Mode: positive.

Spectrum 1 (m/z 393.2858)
83.0487[146] C5H7O+
199.1118[182] C14H15O+
208.1704[157] C13H22NO+
375.2521[49]
375.9763[26]
376.2589[999] C21H34N3O3+ (NH3 lost)
377.2653[400]
378.1873[22]
378.2630[241]
-> Tentative composition C21H37N4O3+. Eluted at 1.2 min.
Ranked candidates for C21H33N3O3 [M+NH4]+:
CC(C)(C)C(=O)Nc1cc(NC(=O)C(C)(C)C)cc(NC(=O)C(C)(C)C)c1 0.46
not listed 0.54

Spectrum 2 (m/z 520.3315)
89.0595[999] C4H9O2+
133.0848[494]
175.0956[472] C8H15O4+
177.1125[720] C8H17O4+
177.1513[35]
261.1811[153]
265.1667[681] C15H23NO3+•
420.8034[117]
453.0964[165]
462.7235[230]
476.2693[85] C19H42NO12+ (C3H8 lost)
485.2903[121]
485.7448[100]
503.3059[260] C22H47O12+ (NH3 lost)
504.3063[288]
508.2142[213]
520.3342[953] C22H50NO12+ precursor
-> The ion is C22H50NO12+. Eluted at 1.8 min.

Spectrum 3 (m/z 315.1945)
69.0335[166] C4H5O+
79.0542[999] C6H7+
95.0877[152]
117.0705[348] C9H9+
119.0854[332] C9H11+
123.1179[759]
133.1027[152]
134.1012[348]
143.0861[175] C11H11+
149.0973[62]
156.0925[367] C12H12+•
159.1171[350] C12H15+
181.0962[125]
183.0796[93] C13H11O+
187.1086[396]
197.1316[909] C15H17+
221.0949[225]
225.8286[186]
237.0874[227]
256.1796[142]
-> The ion is C20H27O3+. Eluted at 2.4 min.

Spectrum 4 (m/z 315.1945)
71.0857[270] C5H11+
83.0844[337]
109.1003[461] C8H13+
121.0654[185] C8H9O+
137.0604[686] C8H9O2+
137.0836[31]
145.0992[448]
181.9573[490]
187.1123[833] C13H15O+
188.1154[145]
189.1249[283]
199.1102[467]
207.8396[68]
239.8291[177]
253.1940[549] C19H25+ (CH2O3 lost)
256.1786[118]
269.1886[603] C19H25O+ (CH2O2 lost)
270.1979[108] C19H26O+•
271.2051[999] C19H27O+ (CO2 lost)
271.2501[21]
299.2010[647]
-> The ion is C20H27O3+. Eluted at 2.8 min.
Ranked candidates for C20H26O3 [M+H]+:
CC(C)c1ccc2c(c1)C(=O)CC1C(C)(C(=O)O)CCCC21C 0.41
not listed 0.59

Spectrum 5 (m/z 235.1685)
55.0546[139] C4H7+
57.0698[999] C4H9+
69.0339[159] C4H5O+
81.0437[103]
126.0643[318]
136.0931[156]
151.0730[65]
164.0747[165]
179.1059[283] C11H15O2+ (C4H8 lost)
181.0493[286]
196.1065[152]
209.8732[94]
235.1704[235] C15H23O2+ precursor
-> The ion is C15H23O2+. Eluted at 2.9 min.
Ranked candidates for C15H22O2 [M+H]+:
3,5-Ditert-butyl-4-hydroxybenzaldehyde, CC(C)(C)c1cc(C=O)cc(C(C)(C)C)c1O 0.34
3,5-Di-tert-butylsalicylaldehyde, CC(C)(C)c1cc(C=O)c(O)c(C(C)(C)C)c1 0.08
not listed 0.58

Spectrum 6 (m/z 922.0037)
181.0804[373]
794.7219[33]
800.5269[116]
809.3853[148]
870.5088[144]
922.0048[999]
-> Unknown. Eluted at 3.2 min.

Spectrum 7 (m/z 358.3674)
57.0693[827] C4H9+
70.0653[726]
71.0676[606]
71.0877[22]
88.0757[307]
102.0917[999]
173.0597[93]
184.1087[152]
247.1207[345]
-> The ion is C22H48NO2+. Eluted at 3.7 min.

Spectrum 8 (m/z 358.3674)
57.0695[506] C4H9+
58.0644[106]
62.0599[410]
70.0650[518]
71.0850[184] C5H11+
88.0750[999]
102.0906[241]
211.8628[131]
223.0984[100]
223.8681[66]
312.1272[45]
358.3654[46] C22H48NO2+ precursor
-> The ion is C22H48NO2+. Eluted at 3.7 min.

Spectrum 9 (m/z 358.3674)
55.0548[262] C4H7+
57.0698[348] C4H9+
62.0595[232]
69.0683[237]
70.0655[999]
71.0867[265]
88.0756[733]
102.0909[189]
106.0862[454]
107.0876[187]
141.1029[165]
141.1182[29]
222.1474[151]
278.1381[111]
-> The ion is C22H48NO2+. Eluted at 3.7 min.

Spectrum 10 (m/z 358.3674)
55.0535[323] C4H7+
57.0697[747] C4H9+
70.0648[999]
87.0417[243]
88.0761[511]
119.0833[373]
187.8546[93]
193.0824[518]
290.1870[52]
-> The ion is C22H48NO2+. Eluted at 3.7 min.

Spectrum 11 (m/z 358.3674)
57.0696[999] C4H9+
58.0633[104]
70.0646[431] C4H8N+
85.1009[364] C6H13+
88.0752[671] C4H10NO+
89.0786[422]
95.0835[222]
106.0863[88] C4H12NO2+
199.1102[366]
202.1579[178]
315.1852[218]
-> The ion is C22H48NO2+. Eluted at 3.8 min.
Ranked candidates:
Stearyldiethanolamine, CCCCCCCCCCCCCCCCCCN(CCO)CCO as [M+H]+ 0.12
behenic-acid, CCCCCCCCCCCCCCCCCCCCCC(=O)O as [M+NH4]+ 0.05
not listed 0.83

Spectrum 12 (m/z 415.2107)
55.9354[43]
58.9595[105]
67.0530[65]
81.0689[174] C6H9+
91.0540[900] C7H7+
93.0699[361] C7H9+
105.0688[338]
106.0725[241]
108.0873[155]
109.0746[227]
115.0543[169] C9H7+
117.0685[349]
117.0890[33]
119.0853[999] C9H11+
120.0851[56]
171.0494[46]
212.0393[39]
-> The ion is C24H31O6+. Eluted at 3.9 min.
Ranked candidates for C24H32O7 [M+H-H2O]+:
Schizandrin, COc1cc2c(c(OC)c1OC)-c1c(cc(OC)c(OC)c1OC)CC(C)(O)C(C)C2 0.18
not listed 0.82

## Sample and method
Instrument: 6545 Q-TOF LC/MS
Study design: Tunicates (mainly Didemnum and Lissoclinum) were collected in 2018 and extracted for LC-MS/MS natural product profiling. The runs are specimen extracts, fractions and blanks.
Run type: blank
Method: Agilent 6545 Q-TOF LC/MS
Project: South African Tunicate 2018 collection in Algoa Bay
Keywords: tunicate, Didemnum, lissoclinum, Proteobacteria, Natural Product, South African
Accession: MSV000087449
